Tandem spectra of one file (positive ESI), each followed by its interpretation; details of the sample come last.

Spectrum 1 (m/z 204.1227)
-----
1) 204.1219=100 = precursor
2) 85.0285=20 = C4H5O2+
3) 145.0488=9 = C6H9O4+ (loss of C3H9N)
4) 176.9846=5
5) 129.1374=3
6) 112.1117=3 = C7H14N+ (loss of C2H4O4)
7) 102.0373=3
8) 188.0289=2
9) 102.0554=2 = C4H8NO2+
10) 144.0984=1
-----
The ion is C9H18NO4+. RT = 23 s

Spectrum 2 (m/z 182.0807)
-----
1) 182.0806=100 = precursor
2) 136.0752=86 = C8H10NO+ (loss of CH2O2)
3) 165.0545=70 = C9H9O3+ (loss of NH3)
4) 123.0430=16 = C7H7O2+ (loss of C2H5NO)
5) 119.0487=15 = C8H7O+ (loss of CH5NO2)
6) 147.0429=11 = C9H7O2+ (loss of H2O + NH3)
7) 159.9680=10
8) 166.0570=7
9) 137.0790=5
10) 141.9586=5
-----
C9H11NO3, seen as [M+H]+. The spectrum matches Tyrosine, NC(Cc1ccc(O)cc1)C(=O)O (MSI level 2). (Organic acids and derivatives > Carboxylic acids and derivatives). RT = 34 s

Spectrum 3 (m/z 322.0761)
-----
1) 258.0600=100 = C10H12NO7+ (loss of CH2O2 + H2O)
2) 276.0708=95 = C10H14NO8+ (loss of CH2O2)
3) 304.0646=82 = C11H14NO9+ (loss of H2O)
4) 194.0438=78 = C9H8NO4+
5) 286.0570=69
6) 212.0538=67 = C9H10NO5+
7) 322.0759=64 = precursor
8) 240.0500=38 = C10H10NO6+ (loss of CH6O4)
9) 166.0492=31 = C8H8NO3+
10) 130.0500=21 = C5H8NO3+
-----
The ion is C11H16NO10+. Class: Carboxylic acids and derivatives. RT = 35 s

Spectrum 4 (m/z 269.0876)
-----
1) 137.0454=100 = C5H5N4O+
2) 136.0614=43
3) 138.0471=6
-----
C10H12N4O5, seen as [M+H]+; assigned to Inosine, O=c1nc[nH]c2c1ncn2C1OC(CO)C(O)C1O. Class: Purine nucleosides. RT = 63 s.
Possible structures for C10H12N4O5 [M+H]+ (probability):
- Inosine, O=c1nc[nH]c2c1ncn2C1OC(CO)C(O)C1O (91%)
- not listed (9%)

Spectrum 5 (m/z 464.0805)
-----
1) 252.0724=100 = C9H10N5O4+
2) 464.0810=73 = precursor
3) 162.0756=16 = C6H12NO4+
4) 192.0505=14
5) 253.0758=10
6) 234.0603=7
7) 206.0672=6
8) 136.0634=5
9) 188.0542=3
-----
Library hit: 2-[[9-[(2S,3S,4R,5R)-3,4-dihydroxy-5-(phosphonooxymethyl)oxolan-2-yl]purin-6-yl]amino]butanedioic acid; C14H18N5O11P; [M+H]+; O=C(O)CC(Nc1ncnc2c1ncn2C1OC(COP(=O)(O)O)C(O)C1O)C(=O)O. (Purine nucleotides). RT = 91 s

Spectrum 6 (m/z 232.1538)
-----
1) 232.1537=100 = precursor
2) 85.0274=26 = C4H5O2+
3) 173.0802=11 = C8H13O4+ (loss of C3H9N)
4) 162.0134=1
5) 183.9837=1
6) 174.0806=1
7) 227.1485=1
8) 172.9865=1
9) 227.0728=1
10) 86.1003=1
-----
The ion is C11H22NO4+. RT = 95 s

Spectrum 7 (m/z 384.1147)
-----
1) 252.0721=100 = C9H10N5O4+
2) 384.1147=67 = precursor
3) 162.0779=14 = C9H10N2O+•
4) 192.0517=12 = C7H6N5O2+
5) 253.0728=8
6) 234.0614=8 = C9H8N5O3+
7) 188.0575=7
8) 136.0607=6
9) 206.0663=4 = C8H8N5O2+
-----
[M+H]+ of S-N6-succinyladenosine (C14H17N5O8); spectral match. O=C(O)CC(Nc1ncnc2c1ncn2C1OC(CO)C(O)C1O)C(=O)O. Belongs to Purine nucleosides. RT = 99 s

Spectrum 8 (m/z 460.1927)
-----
1) 313.1387=100
2) 180.0869=40
3) 460.1938=36 = precursor
4) 314.1431=25
5) 194.1008=9 = C7H16NO5+
6) 129.1042=8
7) 242.1028=8 = C12H12N5O+
8) 457.9154=7
9) 453.5547=6
10) 331.1464=6
-----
[M+H]+ of C20H25N7O6: 5-methyltetrahydrofolic acid, CN1c2c(nc(N)[nH]c2=O)NCC1CNc1ccc(C(=O)NC(CCC(=O)O)C(=O)O)cc1, or an isomer much like it. Class: Pteridines and derivatives. RT = 102 s.
Possible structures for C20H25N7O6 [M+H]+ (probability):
- 5-methyltetrahydrofolic acid, CN1c2c(nc(N)[nH]c2=O)NCC1CNc1ccc(C(=O)NC(CCC(=O)O)C(=O)O)cc1 (44%)
- not listed (56%)

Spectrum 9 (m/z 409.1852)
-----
1) 205.0955=100 = C11H13N2O2+
2) 188.0700=77 = C11H10NO2+
3) 206.1018=19
4) 146.0603=15 = C9H8NO+
5) 189.0741=9
6) 86.0957=8 = C5H12N+
7) 144.0809=7 = C10H10N+
8) 132.0821=7
9) 159.0909=6 = C10H11N2+
10) 199.1055=4
-----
The ion is C22H25N4O4+. Class: Indoles and derivatives. RT = 104 s

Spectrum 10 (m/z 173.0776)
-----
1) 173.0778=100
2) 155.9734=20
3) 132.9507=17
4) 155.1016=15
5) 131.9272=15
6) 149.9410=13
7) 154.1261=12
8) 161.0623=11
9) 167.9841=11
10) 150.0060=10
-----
No confident match or formula. RT = 128 s

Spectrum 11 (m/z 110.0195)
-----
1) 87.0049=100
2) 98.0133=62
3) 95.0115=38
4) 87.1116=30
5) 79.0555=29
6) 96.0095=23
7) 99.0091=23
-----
No confident match or formula. RT = 164 s

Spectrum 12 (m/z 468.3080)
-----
1) 468.3082=100 = precursor
2) 184.0733=42 = C5H15NO4P+
3) 104.1064=14 = C5H14NO+
4) 450.2948=3 = C22H45NO6P+ (loss of H2O)
5) 285.2409=3 = C17H33O3+
6) 185.0783=2
7) 86.0960=2
8) 125.0002=1
9) 258.1109=1
-----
Level 3: LPC 14:0 | C22H46NO7P | [M+H]+. The spectrum gives chain length, not branching or attachment site. RT = 217 s

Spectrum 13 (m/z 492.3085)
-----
1) 492.3120=100 = precursor
2) 184.0730=56 = C5H15NO4P+
3) 104.1054=46
4) 490.2830=39
5) 431.2158=29
6) 230.9647=14
7) 400.0975=14
8) 181.0275=13
9) 311.2687=13
10) 285.0135=12
-----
lysophosphatidylcholine; LPC 16:2; C24H46NO7P; [M+H]+. RT = 218 s

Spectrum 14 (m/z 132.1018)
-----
1) 86.0967=100 = C5H12N+ (loss of CH2O2)
2) 132.1001=75 = precursor
3) 120.0238=23
4) 88.0034=14
5) 115.9593=12
6) 114.0613=11
-----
C6H14NO2+; most likely C6H13NO2 as [M+H]+. No structure assigned. Class: Carboxylic acids and derivatives. RT = 225 s.
Possible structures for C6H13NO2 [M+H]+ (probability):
- Isoleucine, CCC(C)C(N)C(=O)O (27%)
- Leucine, CC(C)CC(N)C(=O)O (5%)
- not listed (68%)

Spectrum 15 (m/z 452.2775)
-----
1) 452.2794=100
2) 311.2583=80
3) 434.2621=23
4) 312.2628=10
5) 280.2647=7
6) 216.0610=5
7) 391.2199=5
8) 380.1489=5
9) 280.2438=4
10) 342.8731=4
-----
LPE 16:1, C21H42NO7P, [M+H]+; lysophosphatidylethanolamine by its class-specific fragments. RT = 227 s

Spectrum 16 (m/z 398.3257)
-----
1) 398.3263=100 = precursor
2) 85.0285=20 = C4H5O2+
3) 144.1023=2 = C7H14NO2+
4) 339.2496=1
5) 121.1128=1
6) 184.0717=1
7) 86.0300=1
8) 219.2194=1
9) 269.1786=1
10) 302.9109=1
-----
CAR 16:1, C23H43NO4, [M+H]+; acylcarnitine by its class-specific fragments. Double-bond position and branching are not determined. RT = 249 s

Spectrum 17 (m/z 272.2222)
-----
1) 90.0546=100 = C3H8NO2+
2) 119.0797=14
3) 215.0905=9
4) 131.0855=9 = C10H11+
5) 192.0020=8
6) 253.1347=8
7) 97.1037=8
8) 129.1000=8
9) 91.0586=7
10) 123.1129=7
-----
C15H30NO3+; most likely C15H29NO3 as [M+H]+. No structure assigned. Class: Carboxylic acids and derivatives. RT = 253 s.
Possible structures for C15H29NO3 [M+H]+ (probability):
- N-Dodecanoyl-N-methylglycine, CCCCCCCCCCCC(=O)N(C)CC(=O)O (13%)
- 3-(dodecanoylamino)propanoic acid, CCCCCCCCCCCC(=O)NCCC(=O)O (5%)
- not listed (82%)

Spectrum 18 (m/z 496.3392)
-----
1) 184.0727=100 = C5H15NO4P+
2) 496.3397=72 = precursor
3) 185.0755=6
4) 124.9992=5 = C2H6O4P+
5) 478.3233=2
-----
The ion is C24H51NO7P+. Class: Glycerophospholipids. RT = 254 s

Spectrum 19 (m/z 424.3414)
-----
1) 424.3418=100 = precursor
2) 85.0281=15 = C4H5O2+
3) 144.0989=3
4) 181.1576=3 = C12H21O+
5) 123.1153=2 = C9H15+
6) 365.2688=2
7) 89.0611=2
8) 109.1010=2 = C8H13+
9) 239.1455=2
10) 193.1574=2 = C13H21O+
-----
The ion is C25H46NO4+. Class: Fatty Acyls. RT = 270 s

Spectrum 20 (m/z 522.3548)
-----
1) 522.3561=100 = precursor
2) 184.0727=45 = C5H15NO4P+
3) 104.1066=14 = C5H14NO+
4) 124.9993=6 = C2H6O4P+
5) 86.0952=2 = C5H12N+
6) 258.1077=2
7) 339.2855=2
8) 185.0759=2
9) 504.3450=2
10) 505.3437=2
-----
lysophosphatidylcholine; LPC 18:1; C26H52NO7P; [M+H]+. RT = 275 s

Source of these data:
Source: Mus musculus
MS platform: Bruker impact HD (Q-TOF)
Study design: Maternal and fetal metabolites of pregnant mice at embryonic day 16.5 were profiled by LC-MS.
Time: embryonic day 16.5
Dataset: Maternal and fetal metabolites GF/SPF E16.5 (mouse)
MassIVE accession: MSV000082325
